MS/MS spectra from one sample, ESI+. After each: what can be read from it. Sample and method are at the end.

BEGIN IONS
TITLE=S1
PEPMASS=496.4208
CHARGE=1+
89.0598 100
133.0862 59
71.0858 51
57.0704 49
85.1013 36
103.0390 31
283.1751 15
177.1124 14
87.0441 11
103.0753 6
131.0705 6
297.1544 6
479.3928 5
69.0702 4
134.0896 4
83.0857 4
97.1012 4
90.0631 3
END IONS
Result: Ion C26H58NO7+, likely [M+NH4]+ of C26H54O7; structure open. Class: Organooxygen compounds. Confidence 0.99. tR 6.2 min.
Peaks: 283.1751 C12H27O7+ | 131.0705 C6H11O3+ | 103.0753 C5H11O2+ | 103.0390 C4H7O3+ | 87.0441 C4H7O2+ | 85.1013 C6H13+ | 71.0858 C5H11+ | 69.0702 C5H9+ | 57.0704 C4H9+
Possible structures for C26H54O7 [M+NH4]+ (probability): 3,6,9,12,15,18-Hexaoxadotriacontan-1-ol, CCCCCCCCCCCCCCOCCOCCOCCOCCOCCOCCO, p=0.48 | none of these, p=0.52

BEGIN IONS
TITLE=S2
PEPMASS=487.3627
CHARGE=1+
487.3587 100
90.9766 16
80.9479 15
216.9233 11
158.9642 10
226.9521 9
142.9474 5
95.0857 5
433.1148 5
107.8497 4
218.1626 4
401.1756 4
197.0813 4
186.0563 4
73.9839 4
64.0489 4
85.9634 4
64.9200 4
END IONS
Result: No confident match or formula. tR 6.3 min.

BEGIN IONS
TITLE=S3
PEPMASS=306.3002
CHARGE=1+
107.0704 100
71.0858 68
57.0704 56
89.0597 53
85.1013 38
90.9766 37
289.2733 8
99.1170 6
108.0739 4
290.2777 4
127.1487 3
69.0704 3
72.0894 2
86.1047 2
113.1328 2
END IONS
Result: Ion C17H40NO3+, likely [M+NH4]+ of C17H36O3; structure open. Class: Organooxygen compounds. Confidence 0.98. tR 6.3 min.
Peaks: 289.2733 C17H37O3+ (NH3 lost) | 107.0704 C4H11O3+ (C13H29N lost) | 99.1170 C7H15+ | 85.1013 C6H13+ | 71.0858 C5H11+ | 57.0704 C4H9+
Possible structures for C17H36O3 [M+NH4]+ (probability): 2-(2-tridecoxyethoxy)ethanol, CCCCCCCCCCCCCOCCOCCO, p=0.16 | none of these, p=0.84

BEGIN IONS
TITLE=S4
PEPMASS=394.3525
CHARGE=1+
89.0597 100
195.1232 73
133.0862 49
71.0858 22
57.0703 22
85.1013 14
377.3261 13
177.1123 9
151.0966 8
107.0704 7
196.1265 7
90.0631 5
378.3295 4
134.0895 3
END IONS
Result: Ion C21H48NO5+, likely [M+NH4]+ of C21H44O5; structure open. Class: Organooxygen compounds. Confidence 0.99. tR 6.3 min.
Peaks: 377.3261 C21H45O5+ (NH3 lost) | 195.1232 C8H19O5+ (C13H29N lost) | 151.0966 C6H15O4+ | 107.0704 C4H11O3+ | 85.1013 C6H13+ | 71.0858 C5H11+ | 57.0703 C4H9+
Possible structures for C21H44O5 [M+NH4]+ (probability): 2-[2-[2-(2-tridecoxyethoxy)ethoxy]ethoxy]ethanol, CCCCCCCCCCCCCOCCOCCOCCOCCO, p=0.30 | 2-[2-[2-[2-(11-methyldodecoxy)ethoxy]ethoxy]ethoxy]ethanol, CC(C)CCCCCCCCCCOCCOCCOCCOCCO, p=0.05 | none of these, p=0.65

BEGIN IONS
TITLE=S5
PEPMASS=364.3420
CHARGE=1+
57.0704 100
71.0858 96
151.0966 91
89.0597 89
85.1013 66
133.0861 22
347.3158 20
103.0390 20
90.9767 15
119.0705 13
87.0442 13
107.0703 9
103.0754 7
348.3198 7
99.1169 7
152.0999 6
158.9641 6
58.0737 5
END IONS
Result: Ion C20H46NO4+, likely [M+NH4]+ of C20H42O4; structure open. Class: Organooxygen compounds. Confidence 0.99. tR 6.3 min.
Peaks: 347.3158 C20H43O4+ (NH3 lost) | 151.0966 C6H15O4+ | 119.0705 C5H11O3+ | 107.0703 C4H11O3+ | 103.0754 C5H11O2+ | 103.0390 C4H7O3+ | 99.1169 C7H15+ | 87.0442 C4H7O2+ | 85.1013 C6H13+ | 71.0858 C5H11+ | 57.0704 C4H9+
Possible structures for C20H42O4 [M+NH4]+ (probability): 2-[2-(2-tetradecoxyethoxy)ethoxy]ethanol, CCCCCCCCCCCCCCOCCOCCOCCO, p=0.44 | none of these, p=0.56

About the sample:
Sample origin: Homo sapiens
Acquired on: Q Exactive
Study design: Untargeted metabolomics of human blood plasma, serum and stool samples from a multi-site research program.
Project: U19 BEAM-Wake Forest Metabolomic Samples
Tags: Serum, Plasma, Fecal
